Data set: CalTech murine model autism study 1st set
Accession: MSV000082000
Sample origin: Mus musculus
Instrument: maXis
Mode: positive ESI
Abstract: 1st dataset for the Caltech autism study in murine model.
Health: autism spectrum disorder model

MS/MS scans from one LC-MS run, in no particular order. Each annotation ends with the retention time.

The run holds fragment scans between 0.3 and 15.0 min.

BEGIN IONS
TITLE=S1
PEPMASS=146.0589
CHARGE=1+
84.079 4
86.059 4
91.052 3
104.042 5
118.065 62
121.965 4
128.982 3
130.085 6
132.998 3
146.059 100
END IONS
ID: Ion formula C9H8NO+; adduct and structure open. Class: Indoles and derivatives. Retention 4.4 min.
Assigned peaks: m/z 146.059 precursor; m/z 118.065 C8H8N+

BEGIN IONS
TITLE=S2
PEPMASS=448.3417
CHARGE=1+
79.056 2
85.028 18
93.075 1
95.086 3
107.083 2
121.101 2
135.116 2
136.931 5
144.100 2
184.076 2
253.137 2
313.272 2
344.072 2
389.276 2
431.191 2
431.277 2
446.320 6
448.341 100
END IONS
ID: Ion formula C27H46NO4+; adduct and structure open. Retention 8.4 min.
Assigned peaks: m/z 448.341 precursor; m/z 313.272 C19H37O3+; m/z 144.100 C7H14NO2+; m/z 135.116 C10H15+; m/z 121.101 C9H13+; m/z 95.086 C7H11+; m/z 85.028 C4H5O2+

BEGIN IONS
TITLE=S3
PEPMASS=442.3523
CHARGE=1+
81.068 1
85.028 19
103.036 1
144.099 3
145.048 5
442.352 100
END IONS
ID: acylcarnitine; CAR 18:1;O; C25H47NO5; [M+H]+. Retention 8.1 min.
Assigned peaks: m/z 442.352 precursor; m/z 145.048 C6H9O4+; m/z 85.028 C4H5O2+

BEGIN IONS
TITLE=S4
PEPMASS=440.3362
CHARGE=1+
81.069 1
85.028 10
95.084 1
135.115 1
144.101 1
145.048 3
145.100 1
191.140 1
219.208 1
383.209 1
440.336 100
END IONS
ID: Fragments are those of a acylcarnitine. Mass fits CAR 18:2;O, C25H45NO5, as [M+H]+. Retention 7.7 min.
Assigned peaks: m/z 440.336 precursor; m/z 219.208 C16H27+; m/z 145.100 C11H13+; m/z 145.048 C6H9O4+; m/z 144.101 C7H14NO2+; m/z 135.115 C10H15+; m/z 95.084 C7H11+; m/z 85.028 C4H5O2+; m/z 81.069 C6H9+

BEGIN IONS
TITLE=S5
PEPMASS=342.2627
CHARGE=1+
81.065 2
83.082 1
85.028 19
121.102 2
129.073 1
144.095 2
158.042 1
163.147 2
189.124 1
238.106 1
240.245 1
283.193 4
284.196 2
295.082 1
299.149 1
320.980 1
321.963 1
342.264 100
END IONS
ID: Ion formula C19H36NO4+; adduct and structure open. Retention 6.7 min.
Assigned peaks: m/z 342.264 precursor; m/z 163.147 C12H19+; m/z 85.028 C4H5O2+

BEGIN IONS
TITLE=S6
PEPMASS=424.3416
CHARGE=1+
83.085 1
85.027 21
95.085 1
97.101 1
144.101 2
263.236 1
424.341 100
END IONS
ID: Ion formula C25H46NO4+; adduct and structure open. Class: Fatty Acyls. Retention 8.5 min.
Assigned peaks: m/z 424.341 precursor; m/z 263.236 C18H31O+; m/z 144.101 C7H14NO2+; m/z 97.101 C7H13+; m/z 95.085 C7H11+; m/z 85.027 C4H5O2+; m/z 83.085 C6H11+

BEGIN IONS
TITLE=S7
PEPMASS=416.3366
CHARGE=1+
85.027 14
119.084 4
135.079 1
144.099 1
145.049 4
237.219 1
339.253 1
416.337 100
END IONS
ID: Level 3: CAR 16:0;O | C23H45NO5 | [M+H]+. Retention 7.9 min.
Assigned peaks: m/z 416.337 precursor; m/z 237.219 C16H29O+; m/z 145.049 C6H9O4+; m/z 135.079 C9H11O+; m/z 119.084 C9H11+; m/z 85.027 C4H5O2+

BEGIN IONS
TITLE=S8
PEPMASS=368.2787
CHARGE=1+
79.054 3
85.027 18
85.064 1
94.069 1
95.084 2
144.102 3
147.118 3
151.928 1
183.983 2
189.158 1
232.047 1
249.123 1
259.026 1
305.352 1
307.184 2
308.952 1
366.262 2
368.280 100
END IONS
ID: CAR 14:2, C21H37NO4, [M+H]+; acylcarnitine by its class-specific fragments. Double-bond position and branching are not determined. Retention 7.2 min.
Assigned peaks: m/z 368.280 precursor; m/z 144.102 C7H14NO2+; m/z 85.064 C5H9O+; m/z 85.027 C4H5O2+; m/z 79.054 C6H7+

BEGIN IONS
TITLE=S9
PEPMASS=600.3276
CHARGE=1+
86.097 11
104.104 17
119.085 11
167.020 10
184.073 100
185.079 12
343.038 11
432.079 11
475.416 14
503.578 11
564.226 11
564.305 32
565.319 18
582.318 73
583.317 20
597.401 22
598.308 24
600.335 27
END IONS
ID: Ion formula C30H51NO9P+; adduct and structure open. Class: Glycerophospholipids. Retention 6.3 min.
Assigned peaks: m/z 582.318 C30H49NO8P+; m/z 564.305 C30H47NO7P+; m/z 167.020 C7H5NO4+•; m/z 119.085 C9H11+; m/z 86.097 C5H12N+

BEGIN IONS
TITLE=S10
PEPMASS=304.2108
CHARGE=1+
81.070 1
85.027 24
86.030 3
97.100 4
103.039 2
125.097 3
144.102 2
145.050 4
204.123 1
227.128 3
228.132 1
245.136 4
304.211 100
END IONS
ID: acylcarnitine; CAR 8:0;O; C15H29NO5; [M+H]+. Retention 4.3 min.
Assigned peaks: m/z 304.211 precursor; m/z 245.136 C12H21O5+; m/z 204.123 C9H18NO4+; m/z 144.102 C7H14NO2+; m/z 103.039 C4H7O3+; m/z 97.100 C7H13+; m/z 85.027 C4H5O2+; m/z 81.070 C6H9+

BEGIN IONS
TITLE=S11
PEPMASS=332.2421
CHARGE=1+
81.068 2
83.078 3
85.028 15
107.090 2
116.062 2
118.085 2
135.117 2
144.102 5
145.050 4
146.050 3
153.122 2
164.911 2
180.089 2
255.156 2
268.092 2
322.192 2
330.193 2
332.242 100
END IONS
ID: acylcarnitine; CAR 10:0;O; C17H33NO5; [M+H]+. The places of the oxygens and of any double bond are not determined. Retention 5.4 min.
Assigned peaks: m/z 332.242 precursor; m/z 255.156 C14H23O4+; m/z 144.102 C7H14NO2+; m/z 118.085 C5H12NO2+; m/z 116.062 C9H8+•; m/z 85.028 C4H5O2+

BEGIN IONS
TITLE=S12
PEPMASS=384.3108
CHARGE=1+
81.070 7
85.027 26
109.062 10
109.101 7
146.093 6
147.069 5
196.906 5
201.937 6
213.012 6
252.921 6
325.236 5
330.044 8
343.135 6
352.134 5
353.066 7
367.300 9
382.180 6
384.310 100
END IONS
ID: [M+H]+ of CAR 15:1, C22H41NO4 (rule-based lipid annotation). Retention 7.9 min.
Assigned peaks: m/z 384.310 precursor; m/z 325.236 C19H33O4+; m/z 109.101 C8H13+; m/z 85.027 C4H5O2+; m/z 81.070 C6H9+

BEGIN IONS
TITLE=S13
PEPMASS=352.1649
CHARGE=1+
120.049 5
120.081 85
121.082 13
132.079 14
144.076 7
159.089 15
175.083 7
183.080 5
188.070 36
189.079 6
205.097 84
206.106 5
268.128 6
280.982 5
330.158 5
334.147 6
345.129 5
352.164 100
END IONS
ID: Formula C20H21N3O3, ion [M+H]+. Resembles H-phe-trp-oh (NC(Cc1ccccc1)C(=O)NC(Cc1c[nH]c2ccccc12)C(=O)O) but not peak for peak; possibly an isomer. (Carboxylic acids and derivatives). Retention 4.4 min.
Assigned peaks: m/z 352.164 precursor; m/z 205.097 C11H13N2O2+; m/z 188.070 C11H10NO2+; m/z 144.076 C5H10N3O2+; m/z 132.079 C9H10N+; m/z 120.081 C8H10N+

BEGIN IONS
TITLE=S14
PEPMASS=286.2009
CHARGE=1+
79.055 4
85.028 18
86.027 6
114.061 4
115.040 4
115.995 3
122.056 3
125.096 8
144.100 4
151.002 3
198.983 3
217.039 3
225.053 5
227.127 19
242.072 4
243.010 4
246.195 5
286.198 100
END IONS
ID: [M+H]+ of CAR 8:1, C15H27NO4 (rule-based lipid annotation). Retention 4.9 min.
Assigned peaks: m/z 286.198 precursor; m/z 227.127 C12H19O4+; m/z 144.100 C7H14NO2+; m/z 125.096 C8H13O+; m/z 85.028 C4H5O2+

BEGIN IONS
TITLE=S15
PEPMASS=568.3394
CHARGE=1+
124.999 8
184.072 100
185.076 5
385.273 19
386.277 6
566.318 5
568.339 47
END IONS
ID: Ion formula C30H51NO7P+; adduct and structure open. Retention 8.1 min.
Assigned peaks: m/z 568.339 precursor; m/z 385.273 C25H37O3+; m/z 184.072 C5H15NO4P+; m/z 124.999 C2H6O4P+

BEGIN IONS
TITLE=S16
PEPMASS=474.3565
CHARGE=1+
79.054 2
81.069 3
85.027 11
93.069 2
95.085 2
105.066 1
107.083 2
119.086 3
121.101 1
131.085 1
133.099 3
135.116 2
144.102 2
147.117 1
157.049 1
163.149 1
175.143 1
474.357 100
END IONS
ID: Ion formula C29H48NO4+; adduct and structure open. Retention 8.6 min.
Assigned peaks: m/z 474.357 precursor; m/z 157.049 C7H9O4+; m/z 147.117 C11H15+; m/z 135.116 C10H15+; m/z 133.099 C10H13+; m/z 131.085 C10H11+; m/z 121.101 C9H13+; m/z 119.086 C9H11+; m/z 95.085 C7H11+; m/z 93.069 C7H9+; m/z 85.027 C4H5O2+; m/z 81.069 C6H9+; m/z 79.054 C6H7+

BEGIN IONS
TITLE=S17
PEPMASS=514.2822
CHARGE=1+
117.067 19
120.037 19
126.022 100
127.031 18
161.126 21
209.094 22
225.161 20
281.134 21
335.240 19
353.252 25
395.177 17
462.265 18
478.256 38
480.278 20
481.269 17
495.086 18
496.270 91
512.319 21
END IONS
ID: Ion formula C26H44NO7S+; adduct and structure open. Class: Steroids and steroid derivatives. Retention 5.6 min.
Assigned peaks: m/z 496.270 C26H42NO6S+; m/z 478.256 C26H40NO5S+; m/z 353.252 C17H37O7+; m/z 335.240 C17H35O6+; m/z 281.134 C19H21S+; m/z 225.161 C17H21+; m/z 209.094 C15H13O+; m/z 126.022 C2H8NO3S+
Candidates for C26H43NO7S [M+H]+, with the chance of each: 7-oxo-taurodeoxycholate, CC(CCC(=O)NCCS(=O)(=O)O)C1CCC2C3C(=O)CC4CC(O)CCC4(C)C3CC(O)C12C: 0.20; CC(CCC(=O)NCCS(=O)(=O)O)C1CCC2C3C(O)CC4CC(O)CCC4(C)C3CC(=O)C12C: 0.03; not listed: 0.77

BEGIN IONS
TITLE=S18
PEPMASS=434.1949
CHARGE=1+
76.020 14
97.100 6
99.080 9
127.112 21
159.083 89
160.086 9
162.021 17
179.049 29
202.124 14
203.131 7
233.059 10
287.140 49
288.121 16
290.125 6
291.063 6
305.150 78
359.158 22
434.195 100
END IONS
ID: Likely formula C18H31N3O7S ([M+H]+, ion C18H32N3O7S+). Class: Carboxylic acids and derivatives. Retention 4.7 min.
Assigned peaks: m/z 434.195 precursor; m/z 305.150 C13H25N2O4S+; m/z 291.063 C10H15N2O6S+; m/z 287.140 C13H23N2O3S+; m/z 202.124 C10H20NOS+; m/z 179.049 C13H7O+; m/z 162.021 C5H8NO3S+; m/z 159.083 C8H15OS+; m/z 127.112 C8H15O+; m/z 99.080 C6H11O+; m/z 97.100 C7H13+; m/z 76.020 C2H6NS+
Candidates for C18H31N3O7S [M+H]+, with the chance of each: CCCCCC(=O)CCSCC(NC(=O)CCC(N)C(=O)O)C(=O)NCC(=O)O (in silico): 0.19; not listed: 0.81

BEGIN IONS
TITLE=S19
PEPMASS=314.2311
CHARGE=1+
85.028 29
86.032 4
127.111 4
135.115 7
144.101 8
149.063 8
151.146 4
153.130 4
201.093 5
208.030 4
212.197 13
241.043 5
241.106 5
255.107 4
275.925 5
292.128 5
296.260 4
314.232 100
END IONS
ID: [M+H]+ of CAR 10:1, C17H31NO4 (rule-based lipid annotation). Retention 5.9 min.
Assigned peaks: m/z 314.232 precursor; m/z 151.146 C11H19+; m/z 144.101 C7H14NO2+; m/z 135.115 C10H15+; m/z 127.111 C8H15O+; m/z 85.028 C4H5O2+

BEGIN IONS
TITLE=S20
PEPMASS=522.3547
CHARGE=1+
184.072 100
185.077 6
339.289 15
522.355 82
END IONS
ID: Ion formula C26H53NO7P+; adduct and structure open. Class: Glycerophospholipids. Retention 8.5 min.
Assigned peaks: m/z 522.355 precursor; m/z 339.289 C21H39O3+; m/z 184.072 C5H15NO4P+

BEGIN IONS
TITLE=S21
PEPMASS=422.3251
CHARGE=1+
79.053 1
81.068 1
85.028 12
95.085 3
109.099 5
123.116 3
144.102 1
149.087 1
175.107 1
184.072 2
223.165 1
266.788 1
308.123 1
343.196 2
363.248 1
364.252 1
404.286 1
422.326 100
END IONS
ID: Ion formula C25H44NO4+; adduct and structure open. Retention 8.1 min.
Assigned peaks: m/z 422.326 precursor; m/z 363.248 C22H35O4+; m/z 184.072 C9H12O4+•; m/z 123.116 C9H15+; m/z 109.099 C8H13+; m/z 95.085 C7H11+; m/z 85.028 C4H5O2+; m/z 81.068 C6H9+; m/z 79.053 C6H7+

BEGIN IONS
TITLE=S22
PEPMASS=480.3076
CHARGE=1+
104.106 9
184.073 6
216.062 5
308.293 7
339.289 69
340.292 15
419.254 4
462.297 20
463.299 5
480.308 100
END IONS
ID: Ion formula C23H47NO7P+; adduct and structure open. Class: Glycerophospholipids. Retention 8.6 min.
Assigned peaks: m/z 480.308 precursor; m/z 462.297 C23H45NO6P+; m/z 419.254 C21H40O6P+; m/z 339.289 C21H39O3+; m/z 308.293 C20H38NO+; m/z 216.062 C5H15NO6P+; m/z 184.073 C5H15NO4P+; m/z 104.106 C5H14NO+

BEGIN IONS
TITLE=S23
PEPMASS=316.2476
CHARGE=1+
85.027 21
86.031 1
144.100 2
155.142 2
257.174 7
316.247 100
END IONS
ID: CAR 10:0, C17H33NO4, [M+H]+; acylcarnitine by its class-specific fragments. Retention 6.4 min.
Assigned peaks: m/z 316.247 precursor; m/z 257.174 C14H25O4+; m/z 155.142 C10H19O+; m/z 144.100 C7H14NO2+; m/z 85.027 C4H5O2+

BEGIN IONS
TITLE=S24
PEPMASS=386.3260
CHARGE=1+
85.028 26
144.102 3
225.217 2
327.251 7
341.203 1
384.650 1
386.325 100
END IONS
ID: Fragments are those of a acylcarnitine. Mass fits CAR 15:0, C22H43NO4, as [M+H]+. Retention 8.4 min.
Assigned peaks: m/z 386.325 precursor; m/z 327.251 C19H35O4+; m/z 144.102 C7H14NO2+; m/z 85.028 C4H5O2+

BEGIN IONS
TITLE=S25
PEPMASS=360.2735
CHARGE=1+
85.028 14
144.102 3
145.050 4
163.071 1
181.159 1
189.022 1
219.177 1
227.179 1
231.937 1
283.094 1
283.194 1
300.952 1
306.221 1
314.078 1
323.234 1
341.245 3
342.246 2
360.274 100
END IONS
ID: [M+H]+ of CAR 12:0;O, C19H37NO5 (rule-based lipid annotation). Retention 6.3 min.
Assigned peaks: m/z 360.274 precursor; m/z 227.179 C17H23+; m/z 144.102 C7H14NO2+; m/z 85.028 C4H5O2+

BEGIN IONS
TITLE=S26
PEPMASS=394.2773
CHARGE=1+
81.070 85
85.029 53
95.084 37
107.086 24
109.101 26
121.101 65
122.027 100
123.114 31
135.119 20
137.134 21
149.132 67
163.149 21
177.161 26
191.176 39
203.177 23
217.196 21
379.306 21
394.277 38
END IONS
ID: Likely formula C23H39NO2S ([M+H]+, ion C23H40NO2S+). Retention 8.5 min.
Assigned peaks: m/z 394.277 precursor; m/z 217.196 C13H29S+; m/z 203.177 C15H23+; m/z 177.161 C13H21+; m/z 149.132 C11H17+; m/z 122.027 C3H8NO2S+; m/z 121.101 C9H13+; m/z 109.101 C8H13+; m/z 95.084 C7H11+; m/z 85.029 C4H5O2+; m/z 81.070 C6H9+
Candidates for C23H39NO2S [M+H]+, with the chance of each: S-geranylgeranyl-cysteine, CC(C)=CCCC(C)=CCCC(C)=CCCC(C)=CCSCC(N)C(=O)O: 0.46; CC(C)=CCCC(C)=CCCC(C)=CCCC(C)=CCNC(CS)C(=O)O: 0.05; CC(C)=CCCC(C)=CCC(C=C(C)CCC=C(C)C)SCC(N)C(=O)O: 0.05; CC(C)=CCCC(C)=CCCC(C)=CCCC(C)=CCOC(=O)C(N)CS: 0.03; not listed: 0.41
